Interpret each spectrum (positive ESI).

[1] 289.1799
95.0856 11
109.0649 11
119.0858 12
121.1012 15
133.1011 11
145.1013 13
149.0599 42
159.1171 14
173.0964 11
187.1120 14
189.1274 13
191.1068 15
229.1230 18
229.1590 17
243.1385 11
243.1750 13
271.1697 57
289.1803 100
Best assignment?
Fragment formulas: 271.1697 C18H23O2+, 149.0599 C9H9O2+. Likely formula C18H24O3 ([M+H]+, ion C18H25O3+). (p = 0.85). Elutes at 9.0 min.

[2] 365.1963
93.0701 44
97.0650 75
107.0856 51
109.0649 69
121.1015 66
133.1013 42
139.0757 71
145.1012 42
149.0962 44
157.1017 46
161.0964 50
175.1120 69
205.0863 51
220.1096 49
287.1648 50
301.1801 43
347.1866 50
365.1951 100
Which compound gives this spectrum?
Likely formula C20H28O6 ([M+H]+, ion C20H29O6+). (p = 0.85). Elutes at 9.1 min.

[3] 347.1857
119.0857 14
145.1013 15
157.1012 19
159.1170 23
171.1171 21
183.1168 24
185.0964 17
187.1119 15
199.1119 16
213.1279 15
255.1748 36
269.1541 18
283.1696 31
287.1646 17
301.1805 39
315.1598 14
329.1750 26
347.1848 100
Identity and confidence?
Peaks explained: 301.1805 C19H25O3+, 283.1696 C19H23O2+, 255.1748 C18H23O+. Ion formula C20H27O5+; adduct and structure open. (p = 1.00). Elutes at 9.1 min.

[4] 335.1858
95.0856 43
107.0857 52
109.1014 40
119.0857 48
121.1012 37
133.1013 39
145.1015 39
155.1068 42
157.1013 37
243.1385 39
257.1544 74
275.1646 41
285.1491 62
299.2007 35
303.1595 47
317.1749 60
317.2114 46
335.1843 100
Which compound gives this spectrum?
Ion formula C19H27O5+; adduct and structure open. (p = 1.00). Elutes at 9.1 min.

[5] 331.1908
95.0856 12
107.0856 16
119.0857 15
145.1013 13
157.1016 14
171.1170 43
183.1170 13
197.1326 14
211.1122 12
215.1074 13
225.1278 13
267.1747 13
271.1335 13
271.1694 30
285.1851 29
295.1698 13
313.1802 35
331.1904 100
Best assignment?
Ion formula C20H27O4+; adduct and structure open. (p = 1.00). Elutes at 9.1 min.

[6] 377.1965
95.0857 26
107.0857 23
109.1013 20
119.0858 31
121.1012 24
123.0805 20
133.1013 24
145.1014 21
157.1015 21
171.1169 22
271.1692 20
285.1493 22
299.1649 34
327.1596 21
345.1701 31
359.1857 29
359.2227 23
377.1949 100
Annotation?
Fragments: 359.1857 C21H27O5+, 345.1701 C20H25O5+, 299.1649 C19H23O3+, 121.1012 C9H13+, 119.0858 C9H11+, 95.0857 C7H11+. Likely formula C21H28O6 ([M+H]+, ion C21H29O6+). Class: Prenol lipids. (p = 0.86). Elutes at 9.2 min.

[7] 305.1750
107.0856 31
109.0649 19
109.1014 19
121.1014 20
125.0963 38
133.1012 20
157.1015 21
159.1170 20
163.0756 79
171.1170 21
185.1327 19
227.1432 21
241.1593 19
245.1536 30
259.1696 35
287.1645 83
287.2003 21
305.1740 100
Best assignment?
Fragments: 287.1645 C18H23O3+, 163.0756 C10H11O2+, 125.0963 C8H13O+. Ion formula C18H25O4+; adduct and structure open. (p = 1.00). Elutes at 9.2 min.

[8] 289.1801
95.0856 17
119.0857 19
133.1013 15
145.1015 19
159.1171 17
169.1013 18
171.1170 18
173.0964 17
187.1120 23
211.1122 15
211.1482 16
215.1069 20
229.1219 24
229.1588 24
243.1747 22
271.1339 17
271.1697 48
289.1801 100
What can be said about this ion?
Ion formula C18H25O3+; adduct and structure open. (p = 1.00). Elutes at 9.2 min.

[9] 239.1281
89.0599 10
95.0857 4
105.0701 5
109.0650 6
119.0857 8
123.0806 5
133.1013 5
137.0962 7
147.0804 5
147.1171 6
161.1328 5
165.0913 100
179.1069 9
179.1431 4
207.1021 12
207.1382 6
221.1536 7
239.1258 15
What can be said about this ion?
Likely formula C13H18O4 ([M+H]+, ion C13H19O4+). (p = 0.85). Elutes at 9.2 min.

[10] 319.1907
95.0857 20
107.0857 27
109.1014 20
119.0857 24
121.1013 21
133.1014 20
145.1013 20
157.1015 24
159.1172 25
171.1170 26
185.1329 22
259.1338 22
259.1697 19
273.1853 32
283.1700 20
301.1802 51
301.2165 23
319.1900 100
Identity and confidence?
Ion formula C19H27O4+; adduct and structure open. (p = 1.00). Elutes at 9.2 min.

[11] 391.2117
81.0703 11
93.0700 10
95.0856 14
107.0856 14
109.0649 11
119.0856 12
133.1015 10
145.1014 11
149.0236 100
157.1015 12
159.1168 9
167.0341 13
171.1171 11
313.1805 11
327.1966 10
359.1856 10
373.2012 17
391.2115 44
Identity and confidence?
Ion formula C22H31O6+; adduct and structure open. (p = 1.00). Elutes at 9.2 min.

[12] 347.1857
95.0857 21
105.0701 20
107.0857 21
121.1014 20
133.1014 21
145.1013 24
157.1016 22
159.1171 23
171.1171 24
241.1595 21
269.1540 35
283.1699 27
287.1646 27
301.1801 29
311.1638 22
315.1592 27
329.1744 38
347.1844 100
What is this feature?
Ion formula C20H27O5+; adduct and structure open. (p = 1.00). Elutes at 9.2 min.

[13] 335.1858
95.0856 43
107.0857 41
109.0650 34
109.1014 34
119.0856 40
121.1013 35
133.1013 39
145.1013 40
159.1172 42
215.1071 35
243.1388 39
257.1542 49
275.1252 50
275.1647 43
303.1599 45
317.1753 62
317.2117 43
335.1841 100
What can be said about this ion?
Ion formula C19H27O5+; adduct and structure open. (p = 1.00). Elutes at 9.2 min.

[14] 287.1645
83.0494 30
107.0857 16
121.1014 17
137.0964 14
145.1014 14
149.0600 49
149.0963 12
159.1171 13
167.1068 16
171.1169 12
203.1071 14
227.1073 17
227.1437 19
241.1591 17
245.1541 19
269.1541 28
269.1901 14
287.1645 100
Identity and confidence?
Peaks explained: 149.0600 C9H9O2+, 83.0494 C5H7O+. Ion formula C18H23O3+; adduct and structure open. (p = 1.00). Elutes at 9.2 min.

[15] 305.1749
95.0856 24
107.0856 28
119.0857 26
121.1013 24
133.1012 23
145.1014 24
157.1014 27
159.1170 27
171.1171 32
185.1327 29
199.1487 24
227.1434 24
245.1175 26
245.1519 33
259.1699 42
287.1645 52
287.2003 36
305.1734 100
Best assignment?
Ion formula C18H25O4+; adduct and structure open. (p = 1.00). Elutes at 9.3 min.

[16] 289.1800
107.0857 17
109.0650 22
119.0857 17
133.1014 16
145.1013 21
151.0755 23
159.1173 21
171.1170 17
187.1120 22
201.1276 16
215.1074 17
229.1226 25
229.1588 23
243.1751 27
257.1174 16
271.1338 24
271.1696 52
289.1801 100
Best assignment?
Ion formula C18H25O3+; adduct and structure open. May be an in-source fragment. (p = 1.00). Elutes at 9.3 min.

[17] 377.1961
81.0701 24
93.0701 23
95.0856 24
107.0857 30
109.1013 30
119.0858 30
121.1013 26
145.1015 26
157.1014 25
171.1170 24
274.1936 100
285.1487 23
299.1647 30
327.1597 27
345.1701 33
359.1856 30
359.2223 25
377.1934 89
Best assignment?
No annotation. Elutes at 9.3 min.

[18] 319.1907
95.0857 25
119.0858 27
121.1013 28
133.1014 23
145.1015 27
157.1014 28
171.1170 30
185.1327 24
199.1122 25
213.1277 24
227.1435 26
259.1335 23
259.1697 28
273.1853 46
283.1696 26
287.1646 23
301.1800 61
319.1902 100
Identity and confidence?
Assigned ions: 301.1800 C19H25O3+, 273.1853 C18H25O2+, 171.1170 C13H15+. Ion formula C19H27O4+; adduct and structure open. (p = 1.00). Elutes at 9.3 min.

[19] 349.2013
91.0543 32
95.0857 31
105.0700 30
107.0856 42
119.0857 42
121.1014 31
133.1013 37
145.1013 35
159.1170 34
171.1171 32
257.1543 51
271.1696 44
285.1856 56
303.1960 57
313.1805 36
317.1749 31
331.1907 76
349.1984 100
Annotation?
Not annotated. Elutes at 9.3 min.

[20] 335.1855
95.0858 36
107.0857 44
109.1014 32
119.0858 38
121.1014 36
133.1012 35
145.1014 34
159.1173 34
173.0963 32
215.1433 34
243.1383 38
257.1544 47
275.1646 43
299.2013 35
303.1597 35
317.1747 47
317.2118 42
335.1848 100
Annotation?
Fragments: 317.1747 C19H25O4+, 257.1544 C17H21O2+. Ion formula C19H27O5+; adduct and structure open. (p = 1.00). Elutes at 9.3 min.

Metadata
Source given for the study: environmental samples
Mass spectrometer: Q Exactive
Preparation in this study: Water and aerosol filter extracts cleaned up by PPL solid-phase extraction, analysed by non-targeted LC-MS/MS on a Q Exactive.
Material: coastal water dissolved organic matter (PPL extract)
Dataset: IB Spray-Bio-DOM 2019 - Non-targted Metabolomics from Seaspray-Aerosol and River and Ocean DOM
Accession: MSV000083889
